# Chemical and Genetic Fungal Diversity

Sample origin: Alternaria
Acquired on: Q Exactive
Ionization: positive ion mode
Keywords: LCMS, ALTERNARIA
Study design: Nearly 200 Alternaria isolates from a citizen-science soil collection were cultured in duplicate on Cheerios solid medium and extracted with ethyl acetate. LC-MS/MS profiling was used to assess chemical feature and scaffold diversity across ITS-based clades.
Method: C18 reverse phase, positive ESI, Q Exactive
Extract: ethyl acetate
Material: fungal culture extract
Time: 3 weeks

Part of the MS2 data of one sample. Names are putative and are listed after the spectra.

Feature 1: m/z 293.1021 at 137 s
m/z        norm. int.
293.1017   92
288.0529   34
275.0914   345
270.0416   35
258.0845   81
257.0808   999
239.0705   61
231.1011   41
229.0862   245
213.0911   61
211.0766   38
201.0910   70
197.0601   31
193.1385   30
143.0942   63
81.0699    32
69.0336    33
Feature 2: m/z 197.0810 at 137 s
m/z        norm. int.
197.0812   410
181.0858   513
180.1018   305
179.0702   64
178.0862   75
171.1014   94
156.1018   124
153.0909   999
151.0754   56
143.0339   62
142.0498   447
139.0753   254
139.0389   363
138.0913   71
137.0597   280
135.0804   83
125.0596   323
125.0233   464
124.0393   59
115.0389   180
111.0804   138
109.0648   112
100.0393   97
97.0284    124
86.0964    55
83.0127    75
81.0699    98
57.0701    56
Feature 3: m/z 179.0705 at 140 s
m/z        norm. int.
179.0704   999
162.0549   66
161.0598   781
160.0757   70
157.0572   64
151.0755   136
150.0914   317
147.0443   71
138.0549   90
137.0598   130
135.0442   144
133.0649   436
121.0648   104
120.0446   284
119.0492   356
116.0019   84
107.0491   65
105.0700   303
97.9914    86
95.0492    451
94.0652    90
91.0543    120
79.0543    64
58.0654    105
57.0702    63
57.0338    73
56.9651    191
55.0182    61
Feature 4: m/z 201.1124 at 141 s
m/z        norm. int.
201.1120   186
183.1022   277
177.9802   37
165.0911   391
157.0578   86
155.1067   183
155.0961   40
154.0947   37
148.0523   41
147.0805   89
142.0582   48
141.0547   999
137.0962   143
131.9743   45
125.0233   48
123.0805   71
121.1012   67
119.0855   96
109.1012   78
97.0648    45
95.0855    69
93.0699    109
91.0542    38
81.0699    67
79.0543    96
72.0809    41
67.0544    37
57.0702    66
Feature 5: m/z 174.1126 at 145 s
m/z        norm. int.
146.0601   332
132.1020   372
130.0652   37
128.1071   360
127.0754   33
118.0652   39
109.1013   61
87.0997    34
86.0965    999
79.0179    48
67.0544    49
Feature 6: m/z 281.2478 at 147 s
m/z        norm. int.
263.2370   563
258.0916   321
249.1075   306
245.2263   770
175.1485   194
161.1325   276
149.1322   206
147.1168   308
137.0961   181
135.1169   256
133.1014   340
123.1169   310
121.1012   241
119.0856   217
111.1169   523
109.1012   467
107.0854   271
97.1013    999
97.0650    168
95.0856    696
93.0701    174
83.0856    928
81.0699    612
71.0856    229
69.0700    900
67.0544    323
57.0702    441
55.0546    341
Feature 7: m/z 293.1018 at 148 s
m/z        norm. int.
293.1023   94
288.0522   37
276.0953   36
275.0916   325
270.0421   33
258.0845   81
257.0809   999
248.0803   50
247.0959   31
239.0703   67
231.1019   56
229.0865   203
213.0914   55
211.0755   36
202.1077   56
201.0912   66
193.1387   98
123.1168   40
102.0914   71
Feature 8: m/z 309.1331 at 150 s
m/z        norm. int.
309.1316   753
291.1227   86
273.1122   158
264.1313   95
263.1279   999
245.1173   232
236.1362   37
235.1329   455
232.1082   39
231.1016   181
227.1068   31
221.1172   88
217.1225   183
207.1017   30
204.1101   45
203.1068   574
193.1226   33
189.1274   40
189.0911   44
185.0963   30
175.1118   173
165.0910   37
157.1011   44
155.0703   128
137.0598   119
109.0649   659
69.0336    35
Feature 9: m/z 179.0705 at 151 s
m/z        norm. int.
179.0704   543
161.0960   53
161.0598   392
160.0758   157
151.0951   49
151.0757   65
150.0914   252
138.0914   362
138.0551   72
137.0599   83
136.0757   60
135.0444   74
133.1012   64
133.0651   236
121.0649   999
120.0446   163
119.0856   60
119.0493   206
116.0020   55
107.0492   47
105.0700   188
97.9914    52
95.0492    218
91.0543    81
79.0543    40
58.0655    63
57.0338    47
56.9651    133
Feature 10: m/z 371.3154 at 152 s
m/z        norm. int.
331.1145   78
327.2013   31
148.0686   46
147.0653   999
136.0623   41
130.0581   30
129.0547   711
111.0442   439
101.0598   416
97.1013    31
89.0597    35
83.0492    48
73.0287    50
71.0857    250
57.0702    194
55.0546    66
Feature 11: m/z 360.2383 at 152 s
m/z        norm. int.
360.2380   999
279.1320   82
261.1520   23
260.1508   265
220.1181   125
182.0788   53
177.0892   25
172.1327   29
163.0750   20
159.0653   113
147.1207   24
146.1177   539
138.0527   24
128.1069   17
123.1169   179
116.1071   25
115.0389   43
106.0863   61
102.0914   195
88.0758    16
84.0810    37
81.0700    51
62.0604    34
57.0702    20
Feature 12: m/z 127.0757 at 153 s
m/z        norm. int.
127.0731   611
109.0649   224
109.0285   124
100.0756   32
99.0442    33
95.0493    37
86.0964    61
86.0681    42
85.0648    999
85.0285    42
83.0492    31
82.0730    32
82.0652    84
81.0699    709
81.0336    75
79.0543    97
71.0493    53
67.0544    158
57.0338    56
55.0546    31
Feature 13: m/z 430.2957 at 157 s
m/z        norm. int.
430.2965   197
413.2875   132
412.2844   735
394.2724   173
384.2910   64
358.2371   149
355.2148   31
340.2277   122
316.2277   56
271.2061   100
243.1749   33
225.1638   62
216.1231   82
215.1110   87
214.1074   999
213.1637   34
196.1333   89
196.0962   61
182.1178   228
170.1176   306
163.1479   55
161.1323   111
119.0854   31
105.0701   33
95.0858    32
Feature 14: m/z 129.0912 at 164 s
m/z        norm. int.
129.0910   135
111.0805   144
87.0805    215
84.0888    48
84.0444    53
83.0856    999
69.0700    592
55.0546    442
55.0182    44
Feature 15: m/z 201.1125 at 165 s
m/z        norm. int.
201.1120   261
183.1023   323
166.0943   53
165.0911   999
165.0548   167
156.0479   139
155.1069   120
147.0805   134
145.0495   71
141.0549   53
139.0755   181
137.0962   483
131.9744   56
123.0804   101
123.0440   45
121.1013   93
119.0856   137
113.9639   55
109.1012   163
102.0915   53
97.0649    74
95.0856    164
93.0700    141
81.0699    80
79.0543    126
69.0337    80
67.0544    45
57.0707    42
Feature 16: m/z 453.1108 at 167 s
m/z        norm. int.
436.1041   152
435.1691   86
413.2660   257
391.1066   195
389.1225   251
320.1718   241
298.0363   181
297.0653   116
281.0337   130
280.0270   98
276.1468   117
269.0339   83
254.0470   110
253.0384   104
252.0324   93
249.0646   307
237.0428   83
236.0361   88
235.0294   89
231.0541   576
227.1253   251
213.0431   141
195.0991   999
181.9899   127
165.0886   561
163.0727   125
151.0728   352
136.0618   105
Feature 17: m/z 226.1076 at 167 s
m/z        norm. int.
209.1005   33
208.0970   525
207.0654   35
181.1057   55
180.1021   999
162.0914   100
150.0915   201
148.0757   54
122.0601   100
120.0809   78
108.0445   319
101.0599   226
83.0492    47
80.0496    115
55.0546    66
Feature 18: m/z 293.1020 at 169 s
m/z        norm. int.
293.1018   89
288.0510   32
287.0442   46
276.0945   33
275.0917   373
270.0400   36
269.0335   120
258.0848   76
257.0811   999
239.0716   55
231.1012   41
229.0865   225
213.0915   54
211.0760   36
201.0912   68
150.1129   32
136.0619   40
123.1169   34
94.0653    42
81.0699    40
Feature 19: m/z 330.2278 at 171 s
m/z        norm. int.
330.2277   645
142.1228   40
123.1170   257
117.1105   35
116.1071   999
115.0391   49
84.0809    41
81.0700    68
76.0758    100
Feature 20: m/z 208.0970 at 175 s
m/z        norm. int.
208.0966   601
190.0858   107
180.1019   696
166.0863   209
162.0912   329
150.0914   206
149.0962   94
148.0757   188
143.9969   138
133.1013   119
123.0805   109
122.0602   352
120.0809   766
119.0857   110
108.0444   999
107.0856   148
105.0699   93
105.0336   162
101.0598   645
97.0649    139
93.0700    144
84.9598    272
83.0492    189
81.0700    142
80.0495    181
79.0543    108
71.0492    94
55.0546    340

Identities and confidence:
1 (293.1021): Level 3: C15H16O6 | [M+H]+ | Altenuene or isomer | COc1cc(O)c2c(c1)C1=CC(O)C(O)CC1(C)OC2=O. (Organoheterocyclic compounds / Benzopyrans).
Peak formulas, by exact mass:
- 69.0336 C4H5O+
- 197.0601 C13H9O2+ (C2H8O4 lost)
- 201.0910 C13H13O2+ (C2H4O4 lost)
- 213.0911 C14H13O2+ (CH4O4 lost)
- 229.0862 C14H13O3+ (CH2O2 + H2O lost)
- 231.1011 C14H15O3+ (CH2O3 lost)
- 239.0705 C15H11O3+ (3 H2O lost)
- 257.0808 C15H13O4+ (2 H2O lost)
- 275.0914 C15H15O5+ (H2O lost)
- 293.1017 C15H17O6+ precursor
2 (197.0810): Ion formula C10H13O4+; adduct and structure open.
Peak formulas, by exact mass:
- 57.0701 C4H9+
- 81.0699 C6H9+
- 83.0127 C4H3O2+
- 97.0284 C5H5O2+
- 109.0648 C7H9O+ (C3H4O3 lost)
- 111.0804 C7H11O+ (C3H2O3 lost)
- 115.0389 C5H7O3+ (C5H6O lost)
- 125.0233 C6H5O3+ (C4H8O lost)
- 125.0596 C7H9O2+ (C3H4O2 lost)
- 135.0804 C9H11O+ (CH2O3 lost)
- 137.0597 C8H9O2+ (C2H4O2 lost)
- 139.0389 C7H7O3+ (C3H6O lost)
- 139.0753 C8H11O2+ (C2H2O2 lost)
- 143.0339 C6H7O4+ (C4H6 lost)
- 151.0754 C9H11O2+ (CH2O2 lost)
- 153.0909 C9H13O2+ (CO2 lost)
- 179.0702 C10H11O3+ (H2O lost)
- 197.0812 C10H13O4+ precursor
3 (179.0705): Ion C10H11O3+, likely [M+H]+ of C10H10O3; structure open.
Peak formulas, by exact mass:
- 55.0182 C3H3O+
- 57.0338 C3H5O+
- 79.0543 C6H7+
- 91.0543 C7H7+ (C3H4O3 lost)
- 95.0492 C6H7O+ (C4H4O2 lost)
- 105.0700 C8H9+ (C2H2O3 lost)
- 107.0491 C7H7O+ (C3H4O2 lost)
- 119.0492 C8H7O+ (C2H4O2 lost)
- 121.0648 C8H9O+ (C2H2O2 lost)
- 133.0649 C9H9O+ (CH2O2 lost)
- 135.0442 C8H7O2+ (C2H4O lost)
- 137.0598 C8H9O2+ (C2H2O lost)
- 147.0443 C9H7O2+ (CH4O lost)
- 151.0755 C9H11O2+ (CO lost)
- 161.0598 C10H9O2+ (H2O lost)
- 179.0704 C10H11O3+ precursor
4 (201.1124): Ion C10H17O4+, likely [M+H]+ of C10H16O4; structure open.
Peak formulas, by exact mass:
- 57.0702 C4H9+
- 79.0543 C6H7+
- 81.0699 C6H9+
- 93.0699 C7H9+
- 95.0855 C7H11+
- 97.0648 C6H9O+
- 109.1012 C8H13+ (C2H4O4 lost)
- 119.0855 C9H11+ (CH6O4 lost)
- 123.0805 C8H11O+ (C2H6O3 lost)
- 137.0962 C9H13O+ (CH2O2 + H2O lost)
- 141.0547 C7H9O3+ (C3H8O lost)
- 147.0805 C10H11O+ (3 H2O lost)
- 155.1067 C9H15O2+ (CH2O2 lost)
- 165.0911 C10H13O2+ (2 H2O lost)
- 183.1022 C10H15O3+ (H2O lost)
- 201.1120 C10H17O4+ precursor
5 (174.1126): Tentative: N-acetyl-l-leucine (C8H15NO3, [M+H]+), CC(=O)NC(CC(C)C)C(=O)O, or a close isomer. Compound class: Carboxylic acids and derivatives.
Peak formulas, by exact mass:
- 86.0965 C5H12N+ (C3H4O3 lost)
- 128.1071 C7H14NO+ (CH2O2 lost)
- 132.1020 C6H14NO2+ (C2H2O lost)
6 (281.2478): Ion formula C18H33O2+; adduct and structure open. Likely class: Fatty Acyls.
Peak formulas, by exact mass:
- 55.0546 C4H7+
- 57.0702 C4H9+
- 67.0544 C5H7+
- 69.0700 C5H9+
- 71.0856 C5H11+
- 81.0699 C6H9+
- 83.0856 C6H11+
- 93.0701 C7H9+
- 95.0856 C7H11+
- 97.0650 C6H9O+
- 97.1013 C7H13+
- 107.0854 C8H11+
- 109.1012 C8H13+
- 111.1169 C8H15+
- 119.0856 C9H11+
- 137.0961 C9H13O+
- 149.1322 C11H17+
- 245.2263 C18H29+ (2 H2O lost)
- 263.2370 C18H31O+ (H2O lost)
7 (293.1018): C15H16O6, [M+H]+: Altenuene or an isomer (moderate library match). COc1cc(O)c2c(c1)C1=CC(O)C(O)CC1(C)OC2=O. Class: Organoheterocyclic compounds > Benzopyrans.
Peak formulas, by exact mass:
- 201.0912 C13H13O2+ (C2H4O4 lost)
- 211.0755 C14H11O2+ (CH6O4 lost)
- 213.0914 C14H13O2+ (CH4O4 lost)
- 229.0865 C14H13O3+ (CH2O2 + H2O lost)
- 231.1019 C14H15O3+ (CH2O3 lost)
- 239.0703 C15H11O3+ (3 H2O lost)
- 247.0959 C14H15O4+ (CH2O2 lost)
- 257.0809 C15H13O4+ (2 H2O lost)
- 275.0916 C15H15O5+ (H2O lost)
- 293.1023 C15H17O6+ precursor
8 (309.1331): Ion C16H21O6+, likely [M+H]+ of C16H20O6; structure open.
Peak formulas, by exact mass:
- 109.0649 C7H9O+
- 137.0598 C8H9O2+
- 155.0703 C8H11O3+
- 157.1011 C12H13+
- 175.1118 C12H15O+
- 189.0911 C12H13O2+
- 203.1068 C13H15O2+
- 217.1225 C14H17O2+ (C2H4O4 lost)
- 221.1172 C13H17O3+ (C3H4O3 lost)
- 231.1016 C14H15O3+ (C2H6O3 lost)
- 235.1329 C14H19O3+ (C2H2O3 lost)
- 245.1173 C15H17O3+ (CH2O2 + H2O lost)
- 263.1279 C15H19O4+ (CH2O2 lost)
- 273.1122 C16H17O4+ (2 H2O lost)
- 291.1227 C16H19O5+ (H2O lost)
- 309.1316 C16H21O6+ precursor
9 (179.0705): Ion C10H11O3+, likely [M+H]+ of C10H10O3; structure open.
Peak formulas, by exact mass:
- 57.0338 C3H5O+
- 91.0543 C7H7+ (C3H4O3 lost)
- 95.0492 C6H7O+ (C4H4O2 lost)
- 105.0700 C8H9+ (C2H2O3 lost)
- 107.0492 C7H7O+ (C3H4O2 lost)
- 119.0493 C8H7O+ (C2H4O2 lost)
- 121.0649 C8H9O+ (C2H2O2 lost)
- 133.0651 C9H9O+ (CH2O2 lost)
- 135.0444 C8H7O2+ (C2H4O lost)
- 137.0599 C8H9O2+ (C2H2O lost)
- 151.0757 C9H11O2+ (CO lost)
- 161.0598 C10H9O2+ (H2O lost)
- 179.0704 C10H11O3+ precursor
10 (371.3154): Di(2-ethylhexyl) adipate, C22H42O4, [M+H]+, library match (level 2). SMILES C(OC(=O)CCCCC(=O)OCC(CC)CCCC)C(CC)CCCC. (Fatty Acyls).
Peak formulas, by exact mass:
- 55.0546 C4H7+
- 57.0702 C4H9+
- 71.0857 C5H11+
- 101.0598 C5H9O2+
- 111.0442 C6H7O2+
- 129.0547 C6H9O3+
- 147.0653 C6H11O4+
11 (360.2383): Ion C18H34NO6+, likely [M+H]+ of C18H33NO6; structure open. Likely class: Fatty Acyls.
Peak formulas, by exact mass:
- 62.0604 C2H8NO+
- 81.0700 C6H9+
- 84.0810 C5H10N+
- 102.0914 C5H12NO+
- 106.0863 C4H12NO2+
- 115.0389 C5H7O3+
- 116.1071 C6H14NO+
- 146.1177 C7H16NO2+
- 159.0653 C7H11O4+
- 172.1327 C9H18NO2+
- 220.1181 C9H18NO5+
- 360.2380 C18H34NO6+ precursor
Possible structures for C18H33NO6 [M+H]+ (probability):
- COC(=O)CCC(=O)OCCOCCN1C(C)(C)CC(O)CC1(C)C (in silico) 0.13
- COC(=O)CCC(=O)OC1CC(C)(C)N(OCC(C)(C)O)C(C)(C)C1 0.07
- none of these 0.80
12 (127.0757): Ion formula C7H11O2+; adduct and structure open.
Peak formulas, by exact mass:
- 57.0338 C3H5O+ (C4H6O lost)
- 67.0544 C5H7+ (C2H4O2 lost)
- 71.0493 C4H7O+ (C3H4O lost)
- 79.0543 C6H7+ (CH4O2 lost)
- 81.0336 C5H5O+ (C2H6O lost)
- 81.0699 C6H9+ (CH2O2 lost)
- 85.0285 C4H5O2+ (C3H6 lost)
- 85.0648 C5H9O+ (C2H2O lost)
- 109.0649 C7H9O+ (H2O lost)
13 (430.2957): [M+H]+ of C26H39NO4; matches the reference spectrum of c1(O)c(C(=O)C2C3C(C)CC(C)CC3C=CC2C2(C)OC2C)c(O)c(C(C)CC)n1C.
Peak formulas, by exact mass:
- 95.0858 C7H11+
- 105.0701 C8H9+
- 119.0854 C9H11+
- 161.1323 C12H17+
- 163.1479 C12H19+
- 170.1176 C9H16NO2+
- 182.1178 C10H16NO2+
- 196.0962 C10H14NO3+
- 196.1333 C11H18NO2+
- 213.1637 C16H21+
- 214.1074 C10H16NO4+
- 225.1638 C17H21+
- 243.1749 C17H23O+
- 316.2277 C20H30NO2+
- 340.2277 C22H30NO2+ (C4H10O2 lost)
- 358.2371 C22H32NO3+ (C4H8O lost)
- 384.2910 C25H38NO2+ (CH2O2 lost)
- 412.2844 C26H38NO3+ (H2O lost)
- 430.2965 C26H40NO4+ precursor
14 (129.0912): Ion formula C7H13O2+; adduct and structure open. Likely class: Lactones.
Peak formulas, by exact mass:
- 55.0182 C3H3O+ (C4H10O lost)
- 55.0546 C4H7+ (C3H6O2 lost)
- 69.0700 C5H9+ (C2H4O2 lost)
- 83.0856 C6H11+ (CH2O2 lost)
- 87.0805 C5H11O+ (C2H2O lost)
- 111.0805 C7H11O+ (H2O lost)
- 129.0910 C7H13O2+ precursor
15 (201.1125): Ion formula C10H17O4+; adduct and structure open.
Peak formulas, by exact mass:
- 57.0707 C4H9+
- 67.0544 C5H7+
- 69.0337 C4H5O+
- 79.0543 C6H7+
- 81.0699 C6H9+
- 93.0700 C7H9+
- 95.0856 C7H11+
- 97.0649 C6H9O+
- 109.1012 C8H13+ (C2H4O4 lost)
- 119.0856 C9H11+ (CH6O4 lost)
- 123.0440 C7H7O2+ (C3H10O2 lost)
- 123.0804 C8H11O+ (C2H6O3 lost)
- 137.0962 C9H13O+ (CH2O2 + H2O lost)
- 139.0755 C8H11O2+ (C2H6O2 lost)
- 141.0549 C7H9O3+ (C3H8O lost)
- 145.0495 C6H9O4+ (C4H8 lost)
- 147.0805 C10H11O+ (3 H2O lost)
- 155.1069 C9H15O2+ (CH2O2 lost)
- 165.0911 C10H13O2+ (2 H2O lost)
- 183.1023 C10H15O3+ (H2O lost)
- 201.1120 C10H17O4+ precursor
16 (453.1108): Not annotated.
17 (226.1076): Ion C11H16NO4+, likely [M+H]+ of C11H15NO4; structure open.
Peak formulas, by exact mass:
- 55.0546 C4H7+
- 80.0496 C5H6N+
- 83.0492 C5H7O+
- 101.0599 C5H9O2+
- 108.0445 C6H6NO+
- 120.0809 C8H10N+
- 122.0601 C7H8NO+
- 148.0757 C9H10NO+ (C2H6O3 lost)
- 150.0915 C9H12NO+ (C2H4O3 lost)
- 162.0914 C10H12NO+ (CH2O2 + H2O lost)
- 180.1021 C10H14NO2+ (CH2O2 lost)
- 208.0970 C11H14NO3+ (H2O lost)
Possible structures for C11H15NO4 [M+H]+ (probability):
- 5-[2-formyl-5-(hydroxymethyl)pyrrol-1-yl]pentanoic acid, O=Cc1ccc(CO)n1CCCCC(=O)O (in silico) 0.11
- none of these 0.89
18 (293.1020): Level 3: C15H16O6 | [M+H]+ | Altenuene or isomer | COc1cc(O)c2c(c1)C1=CC(O)C(O)CC1(C)OC2=O. Belongs to Organoheterocyclic compounds / Benzopyrans.
Peak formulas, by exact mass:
- 201.0912 C13H13O2+ (C2H4O4 lost)
- 211.0760 C14H11O2+ (CH6O4 lost)
- 213.0915 C14H13O2+ (CH4O4 lost)
- 229.0865 C14H13O3+ (CH2O2 + H2O lost)
- 231.1012 C14H15O3+ (CH2O3 lost)
- 257.0811 C15H13O4+ (2 H2O lost)
- 275.0917 C15H15O5+ (H2O lost)
- 293.1018 C15H17O6+ precursor
19 (330.2278): Ion C17H32NO5+, likely [M+H]+ of C17H31NO5; structure open. Likely class: Fatty Acyls.
Peak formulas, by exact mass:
- 76.0758 C3H10NO+
- 81.0700 C6H9+
- 84.0809 C5H10N+
- 115.0391 C5H7O3+
- 116.1071 C6H14NO+
- 142.1228 C8H16NO+
- 330.2277 C17H32NO5+ precursor
Possible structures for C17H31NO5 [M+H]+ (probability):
- COCCN1C(C)(C)CC(OC(=O)CCCC(=O)O)CC1(C)C (in silico) 0.09
- COCCN1C(C)(C)CC(OC(=O)CCC(=O)OC)CC1(C)C (in silico) 0.06
- none of these 0.85
20 (208.0970): Ion formula C11H14NO3+; adduct and structure open.
Peak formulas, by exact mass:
- 55.0546 C4H7+
- 71.0492 C4H7O+
- 79.0543 C6H7+
- 80.0495 C5H6N+
- 81.0700 C6H9+
- 83.0492 C5H7O+
- 93.0700 C7H9+
- 97.0649 C6H9O+
- 101.0598 C5H9O2+
- 105.0336 C7H5O+
- 105.0699 C8H9+
- 107.0856 C8H11+
- 108.0444 C6H6NO+
- 119.0857 C9H11+ (C2H3NO3 lost)
- 120.0809 C8H10N+ (C3H4O3 lost)
- 122.0602 C7H8NO+ (C4H6O2 lost)
- 123.0805 C8H11O+ (C3H3NO2 lost)
- 148.0757 C9H10NO+ (C2H4O2 lost)
- 149.0962 C10H13O+ (CHNO2 lost)
- 150.0914 C9H12NO+ (C2H2O2 lost)
- 162.0912 C10H12NO+ (CH2O2 lost)
- 166.0863 C9H12NO2+ (C2H2O lost)
- 180.1019 C10H14NO2+ (CO lost)
- 190.0858 C11H12NO2+ (H2O lost)
- 208.0966 C11H14NO3+ precursor
Possible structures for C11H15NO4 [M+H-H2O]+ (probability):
- 5-[2-formyl-5-(hydroxymethyl)pyrrol-1-yl]pentanoic acid, O=Cc1ccc(CO)n1CCCCC(=O)O (in silico) 0.13
- none of these 0.87
